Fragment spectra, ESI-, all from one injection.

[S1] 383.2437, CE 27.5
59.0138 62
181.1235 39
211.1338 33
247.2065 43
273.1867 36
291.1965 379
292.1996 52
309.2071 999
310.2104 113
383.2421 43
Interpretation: The ion is C21H35O6-. Likely class: Fatty Acyls. Confidence 1.00.

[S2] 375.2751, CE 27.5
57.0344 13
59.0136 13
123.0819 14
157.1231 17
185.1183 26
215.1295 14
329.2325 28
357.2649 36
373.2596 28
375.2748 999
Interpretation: Peaks explained: 357.2649 C20H37O5-, 185.1183 C10H17O3-, 157.1231 C9H17O2-. C20H39O6-; most likely C20H40O6 as [M-H]-. No structure assigned. Confidence 0.98.

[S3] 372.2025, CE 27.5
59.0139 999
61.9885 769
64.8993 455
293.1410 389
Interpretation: The ion is C18H30NO7-. Confidence 0.92.

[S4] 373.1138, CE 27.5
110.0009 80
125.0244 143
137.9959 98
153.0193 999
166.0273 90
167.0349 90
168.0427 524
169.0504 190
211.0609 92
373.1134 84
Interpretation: Fragments: 211.0609 C10H11O5-, 169.0504 C8H9O4-, 167.0349 C8H7O4-, 153.0193 C7H5O4-, 125.0244 C6H5O3-. C16H21O10-; most likely C16H22O10 as [M-H]-. No structure assigned. Likely class: Organooxygen compounds. Confidence 0.98.

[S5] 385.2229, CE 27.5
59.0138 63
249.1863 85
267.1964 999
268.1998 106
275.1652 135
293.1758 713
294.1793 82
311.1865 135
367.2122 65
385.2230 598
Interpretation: Assigned ions: 367.2122 C20H31O6-, 311.1865 C17H27O5-, 293.1758 C17H25O4-, 275.1652 C17H23O3-, 267.1964 C16H27O3-, 249.1863 C16H25O2-. The ion is C20H33O7-. Confidence 1.00.

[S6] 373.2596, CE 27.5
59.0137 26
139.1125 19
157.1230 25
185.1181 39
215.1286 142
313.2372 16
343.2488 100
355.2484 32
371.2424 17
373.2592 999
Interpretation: The ion is C20H37O6-. Confidence 1.00.

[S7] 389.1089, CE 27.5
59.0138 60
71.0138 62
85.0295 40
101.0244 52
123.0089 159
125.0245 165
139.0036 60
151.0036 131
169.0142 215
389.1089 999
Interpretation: C16H21O11-; most likely C16H22O11 as [M-H]-. No structure assigned. Confidence 1.00.
Ranked candidates for C16H22O11 [M-H]-: CC(O)COC1OC(COC(=O)c2cc(O)c(O)c(O)c2)C(O)C(O)C1O (0.14); CC(CO)OC1OC(COC(=O)c2cc(O)c(O)c(O)c2)C(O)C(O)C1O (in silico) (0.05); other (0.81)

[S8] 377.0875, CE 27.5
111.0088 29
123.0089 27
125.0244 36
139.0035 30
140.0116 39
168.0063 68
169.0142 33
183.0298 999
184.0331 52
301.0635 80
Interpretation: C18H17O9-; most likely C18H18O9 as [M-H]-. No structure assigned. Confidence 0.95.

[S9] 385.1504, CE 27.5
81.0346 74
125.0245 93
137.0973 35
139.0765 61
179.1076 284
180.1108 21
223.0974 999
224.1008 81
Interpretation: Fragments: 223.0974 C12H15O4-, 179.1076 C11H15O2-, 125.0245 C6H5O3-. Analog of Phloracetophenone 4'-O-glucoside (CC(=O)c1c(O)cc(OC2OC(CO)C(O)C(O)C2O)cc1O); mass difference +56.0626, +C4H8. Likely C18H26O9, observed as [M-H]-. The link is tentative.

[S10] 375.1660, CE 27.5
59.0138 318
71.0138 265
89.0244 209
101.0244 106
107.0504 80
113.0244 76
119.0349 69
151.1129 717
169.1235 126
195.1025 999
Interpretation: Fragment formulas: 195.1025 C11H15O3-, 151.1129 C10H15O-, 59.0138 C2H3O2-. C17H27O9-; most likely C17H28O9 as [M-H]-. No structure assigned. Confidence 0.99.

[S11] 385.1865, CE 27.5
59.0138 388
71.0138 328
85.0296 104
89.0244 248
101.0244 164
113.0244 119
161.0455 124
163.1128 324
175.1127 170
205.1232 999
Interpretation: Peaks explained: 205.1232 C13H17O2-, 175.1127 C12H15O-, 163.1128 C11H15O-, 89.0244 C3H5O3-, 71.0138 C3H3O2-, 59.0138 C2H3O2-. C19H29O8-; most likely C19H30O8 as [M-H]-. No structure assigned. Confidence 0.98.

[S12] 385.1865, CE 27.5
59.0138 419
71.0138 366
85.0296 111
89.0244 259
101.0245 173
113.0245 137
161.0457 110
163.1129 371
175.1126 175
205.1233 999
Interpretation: C19H29O8-; most likely C19H30O8 as [M-H]-. No structure assigned. Confidence 0.98.

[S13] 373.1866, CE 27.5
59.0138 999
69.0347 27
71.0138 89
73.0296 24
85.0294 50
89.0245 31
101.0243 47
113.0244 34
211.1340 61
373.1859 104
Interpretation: Peaks explained: 71.0138 C3H3O2-, 59.0138 C2H3O2-. C18H29O8-; most likely C18H30O8 as [M-H]-. No structure assigned. Confidence 0.95.

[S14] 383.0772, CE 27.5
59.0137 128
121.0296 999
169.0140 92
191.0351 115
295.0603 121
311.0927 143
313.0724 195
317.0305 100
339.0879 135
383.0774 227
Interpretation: Fragment formulas: 339.0879 C19H15O6-, 313.0724 C17H13O6-, 311.0927 C18H15O5-, 191.0351 C10H7O4-, 121.0296 C7H5O2-, 59.0137 C2H3O2-. C20H15O8-; most likely C20H16O8 as [M-H]-. No structure assigned. Confidence 0.92.
Ranked candidates for C20H16O8 [M-H]-: O=C1OCCOC(=O)c2ccc(cc2)C(=O)OCCOC(=O)c2ccc1cc2 (0.34); O=C1OCCOC(=O)c2ccccc2C(=O)OCCOC(=O)c2ccccc21 (0.15); O=C1OCCOC(=O)c2cccc(c2)C(=O)OCCOC(=O)c2cccc1c2 (0.09); other (0.42)

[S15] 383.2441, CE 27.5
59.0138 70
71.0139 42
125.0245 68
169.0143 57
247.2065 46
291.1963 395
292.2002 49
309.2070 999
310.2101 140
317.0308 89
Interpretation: Fragments: 309.2070 C18H29O4-, 291.1963 C18H27O3-. The ion is C21H35O6-. Likely class: Fatty Acyls. Confidence 1.00.

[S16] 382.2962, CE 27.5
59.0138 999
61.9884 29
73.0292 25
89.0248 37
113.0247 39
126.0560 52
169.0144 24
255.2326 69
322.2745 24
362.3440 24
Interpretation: Assigned ions: 255.2326 C16H31O2-, 126.0560 C6H8NO2-, 59.0138 C2H3O2-. Ion C22H40NO4-; neutral C22H41NO4, RDBE 3; structure open.

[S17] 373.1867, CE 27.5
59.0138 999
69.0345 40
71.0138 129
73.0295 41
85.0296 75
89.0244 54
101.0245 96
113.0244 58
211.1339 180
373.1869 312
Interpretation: C18H29O8-; most likely C18H30O8 as [M-H]-. No structure assigned. Confidence 0.93.

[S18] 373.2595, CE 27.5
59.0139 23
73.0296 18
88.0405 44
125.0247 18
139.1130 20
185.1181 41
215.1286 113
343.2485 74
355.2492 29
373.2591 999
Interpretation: The ion is C20H37O6-. Confidence 1.00.

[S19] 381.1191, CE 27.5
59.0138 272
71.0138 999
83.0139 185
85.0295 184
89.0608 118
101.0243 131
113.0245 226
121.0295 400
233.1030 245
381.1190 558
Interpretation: Fragments: 233.1030 C10H17O6-, 121.0295 C7H5O2-, 113.0245 C5H5O3-, 83.0139 C4H3O2-, 71.0138 C3H3O2-, 59.0138 C2H3O2-. C18H21O9-; most likely C18H22O9 as [M-H]-. No structure assigned. Confidence 0.99.

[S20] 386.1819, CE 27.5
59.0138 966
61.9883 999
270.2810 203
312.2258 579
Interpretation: The ion is C18H28NO8-. Confidence 0.94.

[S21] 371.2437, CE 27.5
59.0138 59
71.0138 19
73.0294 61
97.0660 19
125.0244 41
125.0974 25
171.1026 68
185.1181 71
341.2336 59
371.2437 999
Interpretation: The ion is C20H35O6-. Confidence 1.00.

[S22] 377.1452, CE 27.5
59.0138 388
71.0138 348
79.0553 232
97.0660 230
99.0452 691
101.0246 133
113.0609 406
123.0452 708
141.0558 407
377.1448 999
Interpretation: C16H25O10-; most likely C16H26O10 as [M-H]-. No structure assigned. Confidence 0.96.

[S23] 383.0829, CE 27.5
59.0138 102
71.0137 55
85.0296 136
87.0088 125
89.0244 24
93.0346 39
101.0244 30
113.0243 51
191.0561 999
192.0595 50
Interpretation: Fragment formulas: 191.0561 C7H11O6-, 113.0243 C5H5O3-, 87.0088 C3H3O3-, 85.0296 C4H5O2-, 71.0137 C3H3O2-, 59.0138 C2H3O2-. Ion formula probably C13H19O13-. Confidence 0.65.

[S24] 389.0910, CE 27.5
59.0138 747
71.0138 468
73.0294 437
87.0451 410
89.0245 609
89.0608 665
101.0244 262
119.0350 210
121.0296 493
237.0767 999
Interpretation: Fragment formulas: 237.0767 C12H13O5-, 59.0138 C2H3O2-. Best formula C16H22O9S as [M-H]-; not identified further.

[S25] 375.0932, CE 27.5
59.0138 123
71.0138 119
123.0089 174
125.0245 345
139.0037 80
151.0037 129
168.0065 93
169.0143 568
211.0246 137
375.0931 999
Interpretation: C15H19O11-; most likely C15H20O11 as [M-H]-. No structure assigned. Confidence 0.98.

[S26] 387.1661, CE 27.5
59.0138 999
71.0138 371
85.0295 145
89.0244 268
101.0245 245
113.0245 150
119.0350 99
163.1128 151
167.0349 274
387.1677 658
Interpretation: C18H27O9-; most likely C18H28O9 as [M-H]-. No structure assigned. Confidence 0.95.
Ranked candidates for C18H28O9 [M-H]-: 12:4+3O fatty acyl hexoside, O=C(O)CC1CCC(=O)C1CC=CCCOC1OC(CO)C(O)C(O)C1O (0.30); CC=CC(CC1C(=O)CCC1CC(=O)O)OC1OC(CO)C(O)C(O)C1O (0.07); beta-Glucopyranosyl-11-hydroxyjasmonic acid, CC(C=CCC1C(=O)CCC1CC(=O)O)OC1OC(CO)C(O)C(O)C1O (0.05); O=C(O)CC1CCC(=O)C1CC=CCCOC1C(CO)OC(O)C(O)C1O (0.04); CCC=CCC1C(=O)CC(OC2OC(CO)C(O)C(O)C2O)C1CC(=O)O (0.04); other (0.50)

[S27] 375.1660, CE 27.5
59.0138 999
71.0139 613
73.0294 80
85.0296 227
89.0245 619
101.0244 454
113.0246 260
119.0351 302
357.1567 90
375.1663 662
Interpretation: Peaks explained: 119.0351 C4H7O4-, 113.0246 C5H5O3-, 101.0244 C4H5O3-, 89.0245 C3H5O3-, 71.0139 C3H3O2-, 59.0138 C2H3O2-. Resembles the [M-H]- spectrum of a known compound (CC1=C(COC2OC(CO)C(O)C(O)C2O)C(C(CO)C(=O)O)CC1, m/z 361.1504); the precursor differs by +CH2. Likely C17H28O9, observed as [M-H]-. Most simply one more CH2 (methylated form or homolog), position undetermined.

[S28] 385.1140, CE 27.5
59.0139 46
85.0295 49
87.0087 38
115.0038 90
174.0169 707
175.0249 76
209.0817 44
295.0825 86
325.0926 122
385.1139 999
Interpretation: Assigned ions: 325.0926 C15H17O8-, 295.0825 C14H15O7-, 175.0249 C6H7O6-, 115.0038 C4H3O4-, 85.0295 C4H5O2-, 59.0139 C2H3O2-. The ion is C17H21O10-. Confidence 0.95.

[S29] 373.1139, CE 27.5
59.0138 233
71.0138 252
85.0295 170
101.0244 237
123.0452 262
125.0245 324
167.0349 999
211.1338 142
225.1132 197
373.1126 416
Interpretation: Assigned ions: 167.0349 C8H7O4-, 125.0245 C6H5O3-, 123.0452 C7H7O2-. C16H21O10-; most likely C16H22O10 as [M-H]-. No structure assigned. Confidence 0.92.
Ranked candidates for C16H22O10 [M-H]-: CC(=O)c1c(O)cc(O)cc1OCCOC1OC(CO)C(O)C(O)C1O (in silico) (0.07); CC(C)OC1OC(COC(=O)c2cc(O)c(O)c(O)c2)C(O)C(O)C1O (0.03); other (0.90)

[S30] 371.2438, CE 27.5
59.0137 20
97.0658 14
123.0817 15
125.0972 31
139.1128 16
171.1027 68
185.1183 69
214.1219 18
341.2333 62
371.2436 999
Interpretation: The ion is C20H35O6-. Confidence 1.00.

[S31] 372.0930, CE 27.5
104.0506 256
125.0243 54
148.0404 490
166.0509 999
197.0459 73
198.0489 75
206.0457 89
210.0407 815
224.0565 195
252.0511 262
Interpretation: C15H18NO10-; most likely C15H19NO10 as [M-H]-. No structure assigned. Confidence 0.91.

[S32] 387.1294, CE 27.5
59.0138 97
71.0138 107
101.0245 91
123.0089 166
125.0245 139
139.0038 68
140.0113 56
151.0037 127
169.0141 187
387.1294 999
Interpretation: C17H23O10-; most likely C17H24O10 as [M-H]-. No structure assigned. Confidence 0.98.

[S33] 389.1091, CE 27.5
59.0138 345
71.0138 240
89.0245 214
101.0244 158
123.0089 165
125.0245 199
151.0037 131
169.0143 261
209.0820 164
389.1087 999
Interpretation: The ion is C16H21O11-. Confidence 1.00.

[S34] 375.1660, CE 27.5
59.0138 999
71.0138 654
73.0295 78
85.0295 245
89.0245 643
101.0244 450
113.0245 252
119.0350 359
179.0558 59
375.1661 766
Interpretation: Fragment formulas: 101.0244 C4H5O3-, 89.0245 C3H5O3-, 71.0138 C3H3O2-, 59.0138 C2H3O2-. C17H27O9-; most likely C17H28O9 as [M-H]-. No structure assigned. Confidence 0.99.

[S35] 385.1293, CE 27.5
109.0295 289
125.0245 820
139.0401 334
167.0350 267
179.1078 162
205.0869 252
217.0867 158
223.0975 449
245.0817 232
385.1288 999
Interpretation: C21H21O7-; most likely C21H22O7 as [M-H]-. No structure assigned. Confidence 0.99.

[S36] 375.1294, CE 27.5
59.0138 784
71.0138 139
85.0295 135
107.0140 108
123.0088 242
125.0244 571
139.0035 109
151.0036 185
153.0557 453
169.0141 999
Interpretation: Main product ions: 169.0141 C7H5O5-, 153.0557 C8H9O3-, 125.0244 C6H5O3-, 59.0138 C2H3O2-. Ion formula probably C16H23O10-. Confidence 0.87.

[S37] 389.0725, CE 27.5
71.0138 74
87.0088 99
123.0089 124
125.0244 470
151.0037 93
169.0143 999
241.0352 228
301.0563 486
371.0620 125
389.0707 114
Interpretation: C15H17O12-; most likely C15H18O12 as [M-H]-. No structure assigned. Confidence 1.00.
Ranked candidates for C15H18O12 [M-H]-: O=C(OCC(O)C1OC(O)(C(=O)O)CC(O)C1O)c1cc(O)c(O)c(O)c1 (in silico) (0.09); O=C(O)C(=O)CC(O)C(O)C(O)C(O)COC(=O)c1cc(O)c(O)c(O)c1 (in silico) (0.07); dimethyl 2-galloylgalactarate, COC(=O)C(O)C(O)C(O)C(OC(=O)c1cc(O)c(O)c(O)c1)C(=O)OC (0.04); other (0.80)

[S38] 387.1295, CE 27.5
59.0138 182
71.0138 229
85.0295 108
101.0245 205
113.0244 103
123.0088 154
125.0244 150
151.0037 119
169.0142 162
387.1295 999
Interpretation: C17H23O10-; most likely C17H24O10 as [M-H]-. No structure assigned. Confidence 0.98.

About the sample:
Species named by the depositors: Calliandra haematocephala
Acquired on: Q Exactive
Title: Reference metabolome of Calliandra haematocephala, several tissues, redundant spectra removed
